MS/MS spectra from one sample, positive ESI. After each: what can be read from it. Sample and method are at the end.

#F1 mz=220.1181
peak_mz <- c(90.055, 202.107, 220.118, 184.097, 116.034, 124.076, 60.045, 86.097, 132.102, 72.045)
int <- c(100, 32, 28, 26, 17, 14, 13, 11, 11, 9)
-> Putatively pantothenic acid (C9H17NO5, [M+H]+): CC(C)(CO)C(O)C(=O)NCCC(=O)O. Observed at 0.5 min.
Peaks: 72.045 = C3H6NO+; 86.097 = C5H12N+; 90.055 = C3H8NO2+; 116.034 = C4H6NO3+; 124.076 = C7H10NO+ loss of C2H8O4; 184.097 = C9H14NO3+ loss of 2 H2O; 202.107 = C9H16NO4+ loss of H2O; 220.118 = C9H18NO5+ (precursor)

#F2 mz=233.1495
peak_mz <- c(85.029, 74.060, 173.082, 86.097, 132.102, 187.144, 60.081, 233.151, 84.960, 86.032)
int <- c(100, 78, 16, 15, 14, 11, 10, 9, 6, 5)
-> C10H21N2O4+; most likely C10H20N2O4 as [M+H]+. No structure assigned. Likely class: Carboxylic acids and derivatives. Confidence 0.99. Observed at 0.6 min.
Peaks: 60.081 = C3H10N+; 74.060 = C3H8NO+; 85.029 = C4H5O2+; 86.097 = C5H12N+; 132.102 = C6H14NO2+; 173.082 = C8H13O4+ loss of C2H8N2; 187.144 = C9H19N2O2+ loss of CH2O2; 233.151 = C10H21N2O4+ (precursor)

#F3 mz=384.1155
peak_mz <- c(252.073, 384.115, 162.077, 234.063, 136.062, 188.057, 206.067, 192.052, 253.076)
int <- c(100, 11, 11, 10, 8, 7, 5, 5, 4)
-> Neutral formula C14H17N5O8 ([M+H]+); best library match S-N6-succinyladenosine, SMILES O=C(O)CC(Nc1ncnc2c1ncn2C1OC(CO)C(O)C1O)C(=O)O. Observed at 0.6 min.
Peaks: 136.062 = C5H6N5+ protonated adenine; 162.077 = C7H8N5+; 188.057 = C8H6N5O+; 192.052 = C7H6N5O2+; 206.067 = C8H8N5O2+; 234.063 = C9H8N5O3+; 252.073 = C9H10N5O4+; 384.115 = C14H18N5O8+ (precursor)

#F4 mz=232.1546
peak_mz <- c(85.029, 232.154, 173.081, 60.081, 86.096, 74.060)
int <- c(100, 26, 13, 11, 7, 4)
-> Level 3: CAR 4:0 | C11H21NO4 | [M+H]+. Observed at 0.6 min.
Peaks: 60.081 = C3H10N+; 85.029 = C4H5O2+; 86.096 = C5H12N+; 173.081 = C8H13O4+ loss of C3H9N; 232.154 = C11H22NO4+ (precursor)

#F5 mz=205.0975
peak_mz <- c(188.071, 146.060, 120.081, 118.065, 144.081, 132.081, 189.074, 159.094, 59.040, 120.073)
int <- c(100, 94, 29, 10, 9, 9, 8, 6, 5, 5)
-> Tryptophan, C11H12N2O2, [M+H]+, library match (level 2). SMILES NC(Cc1c[nH]c2ccccc12)C(=O)O Could also be O=C(O)CNCc1c[nH]c2ccccc12. Observed at 0.8 min.
Peaks: 118.065 = C8H8N+ loss of C3H5NO2; 132.081 = C9H10N+ loss of C2H3NO2; 144.081 = C10H10N+ loss of CH3NO2; 146.060 = C9H8NO+ loss of C2H5NO; 188.071 = C11H10NO2+ loss of NH3

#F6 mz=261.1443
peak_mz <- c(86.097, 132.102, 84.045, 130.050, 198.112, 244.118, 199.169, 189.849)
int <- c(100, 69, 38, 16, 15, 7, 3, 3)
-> [M+H]+, C11H20N2O5, CC(C)CC(NC(=O)CCC(N)C(=O)O)C(=O)O, gamma-Glutamylleucine [level 2] Regioisomers cannot be ruled out by MS2. Observed at 0.9 min.
Peaks: 84.045 = C4H6NO+; 86.097 = C5H12N+; 130.050 = C5H8NO3+; 132.102 = C6H14NO2+; 198.112 = C10H16NO3+ loss of CH5NO2; 244.118 = C11H18NO5+ loss of NH3

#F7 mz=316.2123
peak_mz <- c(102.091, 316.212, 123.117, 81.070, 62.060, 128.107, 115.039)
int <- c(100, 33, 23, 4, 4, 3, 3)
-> C16H30NO5+; most likely C16H29NO5 as [M+H]+. No structure assigned. Confidence 0.90. Observed at 1.8 min.
Peaks: 81.070 = C6H9+; 102.091 = C5H12NO+; 123.117 = C9H15+; 316.212 = C16H30NO5+ (precursor)
Candidates for C16H29NO5 [M+H]+, with the chance of each: COC(=O)CCC(=O)OCCN1C(C)(C)CC(O)CC1(C)C, p=11%; CC1(C)CC(OC(=O)CCCC(=O)O)CC(C)(C)N1CCO (in silico), p=3%; COC(=O)CCC(=O)OC1CC(C)(C)N(CCO)C(C)(C)C1 (in silico), p=3%; not listed, p=83%

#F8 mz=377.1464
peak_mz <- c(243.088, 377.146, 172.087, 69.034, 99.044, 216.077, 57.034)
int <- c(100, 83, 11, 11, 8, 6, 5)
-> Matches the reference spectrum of Riboflavin. Formula C17H20N4O6, ion [M+H]+, structure c12nc(=O)nc(O)c-1nc1cc(C)c(C)cc1n2CC(O)C(O)C(O)CO. Observed at 2.5 min.
Peaks: 57.034 = C3H5O+; 69.034 = C4H5O+; 99.044 = C5H7O2+; 172.087 = C10H10N3+; 216.077 = C11H10N3O2+; 243.088 = C12H11N4O2+; 377.146 = C17H21N4O6+ (precursor)

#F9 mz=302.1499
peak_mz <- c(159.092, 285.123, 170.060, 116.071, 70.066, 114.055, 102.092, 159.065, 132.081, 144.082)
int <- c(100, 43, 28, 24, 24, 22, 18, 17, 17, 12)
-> trp-pro, NC(Cc1c[nH]c2ccccc12)C(=O)N1CCCC1C(=O)O or a close isomer (C16H19N3O3, [M+H]+). Likely class: Carboxylic acids and derivatives. Confidence 0.91. Observed at 2.5 min.
Peaks: 70.066 = C4H8N+; 102.092 = C5H12NO+; 114.055 = C5H8NO2+; 116.071 = C5H10NO2+; 132.081 = C9H10N+; 144.082 = C10H10N+; 159.092 = C10H11N2+; 170.060 = C11H8NO+; 285.123 = C16H17N2O3+ loss of NH3
Candidates for C16H19N3O3 [M+H]+, with the chance of each: trp-pro, NC(Cc1c[nH]c2ccccc12)C(=O)N1CCCC1C(=O)O, p=91%; not listed, p=9%

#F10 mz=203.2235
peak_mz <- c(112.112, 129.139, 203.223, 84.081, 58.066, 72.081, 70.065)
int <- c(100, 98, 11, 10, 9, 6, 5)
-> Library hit: Spermine; C10H26N4; [M+H]+; NCCCNCCCCNCCCN. Observed at 2.6 min.
Peaks: 58.066 = C3H8N+; 70.065 = C4H8N+; 72.081 = C4H10N+; 84.081 = C5H10N+; 129.139 = C7H17N2+ loss of C3H10N2; 203.223 = C10H27N4+ (precursor)

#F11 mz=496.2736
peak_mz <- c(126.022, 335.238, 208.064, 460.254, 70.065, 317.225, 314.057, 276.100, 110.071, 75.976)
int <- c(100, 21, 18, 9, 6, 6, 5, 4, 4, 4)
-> The ion is C26H42NO6S+. Confidence 0.99. Observed at 3.1 min.
Peaks: 70.065 = C4H8N+; 126.022 = C2H8NO3S+; 208.064 = C7H14NO4S+; 335.238 = C24H31O+

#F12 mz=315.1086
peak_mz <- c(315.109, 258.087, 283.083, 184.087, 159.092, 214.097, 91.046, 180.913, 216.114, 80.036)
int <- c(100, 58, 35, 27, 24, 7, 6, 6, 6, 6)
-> C15H15N4O4+; most likely C15H14N4O4 as [M+H]+. No structure assigned. Confidence 0.96. Observed at 3.1 min.
Peaks: 80.036 = C4H4N2+•; 159.092 = C10H11N2+; 184.087 = C11H10N3+; 214.097 = C12H12N3O+; 216.114 = C12H14N3O+ loss of C3HNO3; 258.087 = C13H12N3O3+ loss of C2H3NO; 283.083 = C14H11N4O3+ loss of CH4O; 315.109 = C15H15N4O4+ (precursor)

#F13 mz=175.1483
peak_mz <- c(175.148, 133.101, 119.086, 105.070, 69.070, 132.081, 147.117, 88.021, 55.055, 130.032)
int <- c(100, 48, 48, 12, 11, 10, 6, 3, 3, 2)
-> The ion is C13H19+. Confidence 1.00. Observed at 3.1 min.
Peaks: 55.055 = C4H7+; 69.070 = C5H9+; 105.070 = C8H9+ loss of C5H10; 119.086 = C9H11+ loss of C4H8; 133.101 = C10H13+ loss of C3H6; 147.117 = C11H15+ loss of C2H4; 175.148 = C13H19+ (precursor)
Candidates for C13H20O [M+H-H2O]+, with the chance of each: 2,5,5-trimethyl-1,3,6,7-tetrahydronaphthalen-2-ol, CC1(O)CC=C2C(=CCCC2(C)C)C1, p=12%; CC1=CC2=CC(O)CC(C)(C)C2CC1 (in silico), p=3%; not listed, p=85%

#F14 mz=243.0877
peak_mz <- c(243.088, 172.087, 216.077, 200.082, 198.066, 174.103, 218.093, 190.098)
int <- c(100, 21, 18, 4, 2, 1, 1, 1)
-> [M+H]+, C12H10N4O2, Cc1cc2nc3nc(O)nc(O)c3nc2cc1C, lumichrome [level 2]. Observed at 3.2 min.
Peaks: 172.087 = C10H10N3+ loss of C2HNO2; 198.066 = C11H8N3O+ loss of CH3NO; 200.082 = C11H10N3O+ loss of HNCO; 216.077 = C11H10N3O2+ loss of HCN; 243.088 = C12H11N4O2+ (precursor)

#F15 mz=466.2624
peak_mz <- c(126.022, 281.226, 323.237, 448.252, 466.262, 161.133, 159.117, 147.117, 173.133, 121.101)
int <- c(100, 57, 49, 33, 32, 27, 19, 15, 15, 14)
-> The ion is C25H40NO5S+. Confidence 0.99. Observed at 3.4 min.
Peaks: 121.101 = C9H13+; 126.022 = C2H8NO3S+; 147.117 = C11H15+; 159.117 = C12H15+; 161.133 = C12H17+; 173.133 = C13H17+; 281.226 = C21H29+; 323.237 = C23H31O+; 448.252 = C25H38NO4S+ loss of H2O; 466.262 = C25H40NO5S+ (precursor)

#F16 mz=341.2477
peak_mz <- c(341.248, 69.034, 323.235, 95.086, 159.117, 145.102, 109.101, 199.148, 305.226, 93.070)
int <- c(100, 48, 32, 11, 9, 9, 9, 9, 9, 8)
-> The ion is C23H33O2+. Confidence 0.99. Observed at 3.4 min.
Peaks: 69.034 = C4H5O+; 93.070 = C7H9+; 95.086 = C7H11+; 109.101 = C8H13+; 145.102 = C11H13+; 159.117 = C12H15+; 199.148 = C15H19+; 305.226 = C23H29+ loss of 2 H2O; 341.248 = C23H33O2+ (precursor)
Candidates for C23H36O4 [M+H-2H2O]+, with the chance of each: Nor-3k, 7a-COOH, CC(CC(=O)O)C1CCC2C3C(O)CC4CC(=O)CCC4(C)C3CCC12C, p=25%; CC(CC(=O)O)C1CCC2C3CC(O)C4CC(=O)CCC4(C)C3CCC12C, p=12%; not listed, p=63%

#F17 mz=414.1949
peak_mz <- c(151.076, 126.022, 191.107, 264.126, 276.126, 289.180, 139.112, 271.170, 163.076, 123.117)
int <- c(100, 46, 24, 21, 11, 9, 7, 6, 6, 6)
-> C20H32NO6S+; most likely C20H31NO6S as [M+H]+. No structure assigned. Confidence 0.99. Observed at 3.5 min.
Peaks: 123.117 = C9H15+; 126.022 = C2H8NO3S+; 139.112 = C9H15O+; 151.076 = C9H11O2+; 163.076 = C10H11O2+; 191.107 = C12H15O2+; 264.126 = C11H22NO4S+; 271.170 = C18H23O2+; 276.126 = C12H22NO4S+; 289.180 = C18H25O3+
Candidates for C20H31NO6S [M+H]+, with the chance of each: Cc1c(O)cc2c(c1C)OC(C)(CCCC(C)C(=O)NCCS(=O)(=O)O)CC2 (in silico), p=21%; not listed, p=79%

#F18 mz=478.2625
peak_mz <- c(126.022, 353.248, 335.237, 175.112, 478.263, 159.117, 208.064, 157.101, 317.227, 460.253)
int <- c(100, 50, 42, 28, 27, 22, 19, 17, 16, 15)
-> The ion is C26H40NO5S+. Confidence 0.99. Observed at 3.5 min.
Peaks: 126.022 = C2H8NO3S+; 157.101 = C12H13+; 159.117 = C12H15+; 175.112 = C12H15O+; 208.064 = C7H14NO4S+; 317.227 = C24H29+; 335.237 = C24H31O+; 353.248 = C24H33O2+; 460.253 = C26H38NO4S+ loss of H2O; 478.263 = C26H40NO5S+ (precursor)

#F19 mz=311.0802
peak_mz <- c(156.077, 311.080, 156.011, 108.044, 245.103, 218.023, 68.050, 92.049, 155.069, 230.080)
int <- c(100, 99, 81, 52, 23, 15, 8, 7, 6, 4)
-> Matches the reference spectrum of Sulfadimethoxine. Formula C12H14N4O4S, ion [M+H]+, structure COc1cc(NS(=O)(=O)c2ccc(N)cc2)nc(OC)n1. Alternative with the same formula: Sulfadoxine (COc1ncnc(NS(=O)(=O)c2ccc(N)cc2)c1OC). Observed at 3.6 min.
Peaks: 92.049 = C6H6N+; 108.044 = C6H6NO+; 156.011 = C6H6NO2S+; 156.077 = C6H10N3O2+; 218.023 = C6H8N3O4S+ loss of C6H7N; 245.103 = C12H13N4O2+ loss of H2O2S; 311.080 = C12H15N4O4S+ (precursor)

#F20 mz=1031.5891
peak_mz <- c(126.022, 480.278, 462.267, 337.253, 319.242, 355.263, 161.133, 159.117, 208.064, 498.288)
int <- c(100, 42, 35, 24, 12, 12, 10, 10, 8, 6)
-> The ion is C52H91N2O14S2+. Likely class: Steroids and steroid derivatives. Confidence 1.00. Observed at 3.6 min.
Peaks: 126.022 = C2H8NO3S+; 159.117 = C12H15+; 161.133 = C12H17+; 208.064 = C7H14NO4S+; 355.263 = C24H35O2+; 462.267 = C26H40NO4S+; 480.278 = C26H42NO5S+
Candidates for C26H45NO7S [2M+H]+, with the chance of each: taurohyocholic acid, CC(CCC(=O)NCCS(=O)(=O)O)C1CCC2C3C(O)C(O)C4CC(O)CCC4(C)C3CCC12C, p=30%; not listed, p=70%

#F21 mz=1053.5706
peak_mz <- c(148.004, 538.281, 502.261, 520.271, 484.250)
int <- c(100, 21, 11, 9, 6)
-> The ion is C52H90N2NaO14S2+. Likely class: Steroids and steroid derivatives. Confidence 1.00. Observed at 3.6 min.
Candidates for C26H45NO7S [2M+Na]+, with the chance of each: taurohyocholic acid, CC(CCC(=O)NCCS(=O)(=O)O)C1CCC2C3C(O)C(O)C4CC(O)CCC4(C)C3CCC12C, p=13%; Taurocholic acid, CC(CCC(=O)NCCS(=O)(=O)O)C1CCC2C3C(O)CC4CC(O)CCC4(C)C3CC(O)C12C, p=7%; not listed, p=80%

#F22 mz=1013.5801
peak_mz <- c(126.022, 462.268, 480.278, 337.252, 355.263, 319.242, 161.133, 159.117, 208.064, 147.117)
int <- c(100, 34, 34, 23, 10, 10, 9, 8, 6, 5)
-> The ion is C52H89N2O13S2+. This ion alone may not settle the call. Confidence 0.98. Observed at 3.6 min.
Peaks: 126.022 = C2H8NO3S+; 147.117 = C11H15+; 159.117 = C12H15+; 161.133 = C12H17+; 208.064 = C7H14NO4S+; 355.263 = C24H35O2+; 462.268 = C26H40NO4S+; 480.278 = C26H42NO5S+

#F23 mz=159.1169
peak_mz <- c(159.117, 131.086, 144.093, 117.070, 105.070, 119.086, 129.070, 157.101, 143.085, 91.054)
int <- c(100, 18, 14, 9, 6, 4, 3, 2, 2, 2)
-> The ion is C12H15+. Confidence 1.00. Observed at 3.6 min.
Peaks: 91.054 = C7H7+ loss of C5H8; 105.070 = C8H9+ loss of C4H6; 117.070 = C9H9+ loss of C3H6; 119.086 = C9H11+ loss of C3H4; 129.070 = C10H9+ loss of C2H6; 131.086 = C10H11+ loss of C2H4; 143.085 = C11H11+ loss of CH4; 144.093 = C11H12+•; 159.117 = C12H15+ (precursor)

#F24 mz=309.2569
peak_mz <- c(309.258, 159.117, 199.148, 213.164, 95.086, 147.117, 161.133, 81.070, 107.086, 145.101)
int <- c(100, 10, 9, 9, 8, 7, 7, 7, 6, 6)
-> The ion is C23H33+. Possibly formed in the source. Confidence 0.95. Observed at 3.7 min.
Peaks: 81.070 = C6H9+; 95.086 = C7H11+; 107.086 = C8H11+; 145.101 = C11H13+; 147.117 = C11H15+; 159.117 = C12H15+; 161.133 = C12H17+; 199.148 = C15H19+; 213.164 = C16H21+ loss of C7H12; 309.258 = C23H33+ (precursor)

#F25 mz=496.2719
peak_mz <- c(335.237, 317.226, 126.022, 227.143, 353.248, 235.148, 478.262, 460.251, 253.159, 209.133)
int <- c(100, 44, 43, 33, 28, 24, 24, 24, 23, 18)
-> The ion is C26H42NO6S+. Confidence 1.00. Observed at 3.7 min.
Peaks: 126.022 = C2H8NO3S+; 209.133 = C16H17+; 227.143 = C16H19O+; 235.148 = C18H19+; 253.159 = C18H21O+; 317.226 = C24H29+; 335.237 = C24H31O+; 353.248 = C24H33O2+; 460.251 = C26H38NO4S+ loss of 2 H2O; 478.262 = C26H40NO5S+ loss of H2O

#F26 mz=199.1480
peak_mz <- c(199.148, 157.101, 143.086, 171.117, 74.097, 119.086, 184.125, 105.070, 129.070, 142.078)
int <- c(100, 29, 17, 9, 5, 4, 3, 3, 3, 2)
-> The ion is C15H19+. Confidence 1.00. Observed at 3.7 min.
Peaks: 105.070 = C8H9+ loss of C7H10; 119.086 = C9H11+ loss of C6H8; 129.070 = C10H9+ loss of C5H10; 143.086 = C11H11+ loss of C4H8; 157.101 = C12H13+ loss of C3H6; 171.117 = C13H15+ loss of C2H4; 184.125 = C14H16+•; 199.148 = C15H19+ (precursor)

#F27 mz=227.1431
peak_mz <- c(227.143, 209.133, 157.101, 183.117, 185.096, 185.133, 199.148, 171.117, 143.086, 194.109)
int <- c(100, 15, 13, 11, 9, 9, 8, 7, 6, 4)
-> The ion is C16H19O+. Confidence 1.00. Observed at 3.8 min.
Peaks: 143.086 = C11H11+ loss of C5H8O; 157.101 = C12H13+ loss of C4H6O; 171.117 = C13H15+ loss of C3H4O; 183.117 = C14H15+ loss of C2H4O; 185.096 = C13H13O+ loss of C3H6; 185.133 = C14H17+ loss of C2H2O; 194.109 = C15H14+•; 199.148 = C15H19+ loss of CO; 209.133 = C16H17+ loss of H2O; 227.143 = C16H19O+ (precursor)

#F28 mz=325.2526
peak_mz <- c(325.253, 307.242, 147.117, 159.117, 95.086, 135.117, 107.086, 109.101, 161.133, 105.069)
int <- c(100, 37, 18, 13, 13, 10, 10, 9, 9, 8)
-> The ion is C23H33O+. Confidence 0.98. Observed at 3.8 min.
Peaks: 95.086 = C7H11+; 105.069 = C8H9+; 107.086 = C8H11+; 109.101 = C8H13+; 135.117 = C10H15+; 147.117 = C11H15+; 159.117 = C12H15+; 161.133 = C12H17+; 307.242 = C23H31+ loss of H2O; 325.253 = C23H33O+ (precursor)

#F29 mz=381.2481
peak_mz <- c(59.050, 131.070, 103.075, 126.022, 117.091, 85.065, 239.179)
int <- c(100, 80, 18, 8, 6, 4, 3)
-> C18H37O8+; most likely C18H36O8 as [M+H]+. No structure assigned. Confidence 0.96. Observed at 3.8 min.
Peaks: 59.050 = C3H7O+; 85.065 = C5H9O+; 103.075 = C5H11O2+; 117.091 = C6H13O2+; 131.070 = C6H11O3+
Candidates for C18H36O8 [M+H]+, with the chance of each: CC(O)COC(C)COC(C)COC(C)COC(C)COC(C)C(=O)O (in silico), p=18%; CC(O)COC(C)COC(C)COC(C)C(=O)OC(C)COC(C)CO, p=5%; CC(O)COC(C)COC(C)COC(C)COC(C)COCCC(=O)O, p=3%; not listed, p=74%

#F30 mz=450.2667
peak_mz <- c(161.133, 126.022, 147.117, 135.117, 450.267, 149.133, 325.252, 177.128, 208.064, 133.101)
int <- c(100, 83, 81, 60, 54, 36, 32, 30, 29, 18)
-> The ion is C25H40NO4S+. Likely class: Steroids and steroid derivatives. Confidence 0.99. Observed at 3.9 min.
Peaks: 126.022 = C2H8NO3S+; 133.101 = C10H13+; 135.117 = C10H15+; 147.117 = C11H15+; 149.133 = C11H17+; 161.133 = C12H17+; 177.128 = C12H17O+; 208.064 = C7H14NO4S+; 325.252 = C23H33O+; 450.267 = C25H40NO4S+ (precursor)

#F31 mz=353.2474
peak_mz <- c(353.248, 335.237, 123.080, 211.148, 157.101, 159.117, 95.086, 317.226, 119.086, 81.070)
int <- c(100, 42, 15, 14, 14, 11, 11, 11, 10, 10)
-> The ion is C24H33O2+. Confidence 0.99. Observed at 3.9 min.
Peaks: 81.070 = C6H9+; 95.086 = C7H11+; 119.086 = C9H11+; 123.080 = C8H11O+; 157.101 = C12H13+; 159.117 = C12H15+; 211.148 = C16H19+; 317.226 = C24H29+ loss of 2 H2O; 335.237 = C24H31O+ loss of H2O; 353.248 = C24H33O2+ (precursor)

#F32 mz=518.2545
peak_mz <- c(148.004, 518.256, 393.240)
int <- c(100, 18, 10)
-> C26H41NNaO6S+; most likely C26H41NO6S as [M+Na]+. No structure assigned. Confidence 0.95. Observed at 3.9 min.
Peaks: 393.240 = C24H34NaO3+; 518.256 = C26H41NNaO6S+ (precursor)

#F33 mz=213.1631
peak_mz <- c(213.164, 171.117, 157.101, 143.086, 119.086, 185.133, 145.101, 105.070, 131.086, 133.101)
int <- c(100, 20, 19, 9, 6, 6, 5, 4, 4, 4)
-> The ion is C16H21+. Confidence 1.00. Observed at 4.0 min.
Peaks: 105.070 = C8H9+; 119.086 = C9H11+ loss of C7H10; 131.086 = C10H11+ loss of C6H10; 133.101 = C10H13+ loss of C6H8; 143.086 = C11H11+ loss of C5H10; 145.101 = C11H13+ loss of C5H8; 157.101 = C12H13+ loss of C4H8; 171.117 = C13H15+ loss of C3H6; 185.133 = C14H17+ loss of C2H4; 213.164 = C16H21+ (precursor)

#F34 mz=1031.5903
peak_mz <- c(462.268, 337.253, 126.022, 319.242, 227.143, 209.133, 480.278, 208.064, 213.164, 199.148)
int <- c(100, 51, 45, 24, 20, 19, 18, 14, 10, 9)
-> The ion is C52H91N2O14S2+. Likely class: Steroids and steroid derivatives. Confidence 1.00. Observed at 4.1 min.
Peaks: 126.022 = C2H8NO3S+; 199.148 = C15H19+; 208.064 = C7H14NO4S+; 213.164 = C16H21+; 227.143 = C16H19O+; 462.268 = C26H40NO4S+; 480.278 = C26H42NO5S+
Candidates for C26H45NO7S [2M+H]+, with the chance of each: Taurocholic acid, CC(CCC(=O)NCCS(=O)(=O)O)C1CCC2C3C(O)CC4CC(O)CCC4(C)C3CC(O)C12C, p=30%; not listed, p=70%

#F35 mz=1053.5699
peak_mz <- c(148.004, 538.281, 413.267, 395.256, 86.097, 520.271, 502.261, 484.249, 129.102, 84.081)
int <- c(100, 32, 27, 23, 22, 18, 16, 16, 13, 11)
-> The ion is C52H90N2NaO14S2+. Confidence 1.00. Observed at 4.1 min.
Peaks: 84.081 = C5H10N+; 86.097 = C5H12N+; 129.102 = C6H13N2O+
Candidates for C26H45NO7S [2M+Na]+, with the chance of each: Taurocholic acid, CC(CCC(=O)NCCS(=O)(=O)O)C1CCC2C3C(O)CC4CC(O)CCC4(C)C3CC(O)C12C, p=30%; taurohyocholic acid, CC(CCC(=O)NCCS(=O)(=O)O)C1CCC2C3C(O)C(O)C4CC(O)CCC4(C)C3CCC12C, p=6%; CC(CCC(=O)NCCS(=O)(=O)O)C1CCC2C3(O)CCC4CC(O)CCC4(C)C3CC(O)C12C, p=3%; not listed, p=61%

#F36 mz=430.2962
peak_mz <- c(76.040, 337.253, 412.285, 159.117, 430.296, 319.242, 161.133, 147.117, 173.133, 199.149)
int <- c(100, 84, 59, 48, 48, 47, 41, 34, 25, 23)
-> The ion is C26H40NO4+. Confidence 1.00. Observed at 4.1 min.
Peaks: 76.040 = C2H6NO2+; 147.117 = C11H15+; 159.117 = C12H15+; 161.133 = C12H17+; 173.133 = C13H17+; 199.149 = C15H19+; 319.242 = C24H31+; 337.253 = C24H33O+ loss of C2H7NO3; 412.285 = C26H38NO3+ loss of H2O; 430.296 = C26H40NO4+ (precursor)

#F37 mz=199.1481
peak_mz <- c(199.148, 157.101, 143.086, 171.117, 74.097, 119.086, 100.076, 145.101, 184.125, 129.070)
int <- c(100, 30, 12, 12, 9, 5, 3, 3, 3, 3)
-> The ion is C15H19+. Confidence 1.00. Observed at 4.2 min.
Peaks: 119.086 = C9H11+ loss of C6H8; 129.070 = C10H9+ loss of C5H10; 143.086 = C11H11+ loss of C4H8; 145.101 = C11H13+ loss of C4H6; 157.101 = C12H13+ loss of C3H6; 171.117 = C13H15+ loss of C2H4; 199.148 = C15H19+ (precursor)

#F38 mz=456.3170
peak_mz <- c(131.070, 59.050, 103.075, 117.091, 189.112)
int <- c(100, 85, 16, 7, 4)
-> C21H46NO9+; most likely C21H42O9 as [M+NH4]+. No structure assigned. Confidence 0.99. Observed at 4.2 min.
Peaks: 59.050 = C3H7O+; 103.075 = C5H11O2+; 117.091 = C6H13O2+; 131.070 = C6H11O3+
Candidates for C21H42O9 [M+NH4]+, with the chance of each: CC(O)COC(C)COC(C)COC(C)COC(C)COC(C)COC(C)C(=O)O (in silico), p=15%; CC(O)COC(C)COC(C)COC(C)COC(C)COC(C)COCCC(=O)O, p=5%; not listed, p=80%

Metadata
Organism: Mus musculus
MS platform: Q Exactive
Preparation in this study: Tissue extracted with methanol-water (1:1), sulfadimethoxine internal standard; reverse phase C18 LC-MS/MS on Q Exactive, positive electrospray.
Run details: method: reverse phase C18, positive ESI, Q Exactive; material: gallbladder; extract: methanol-water (1:1)
Project: ABX 3D Mouse Plates 1-16
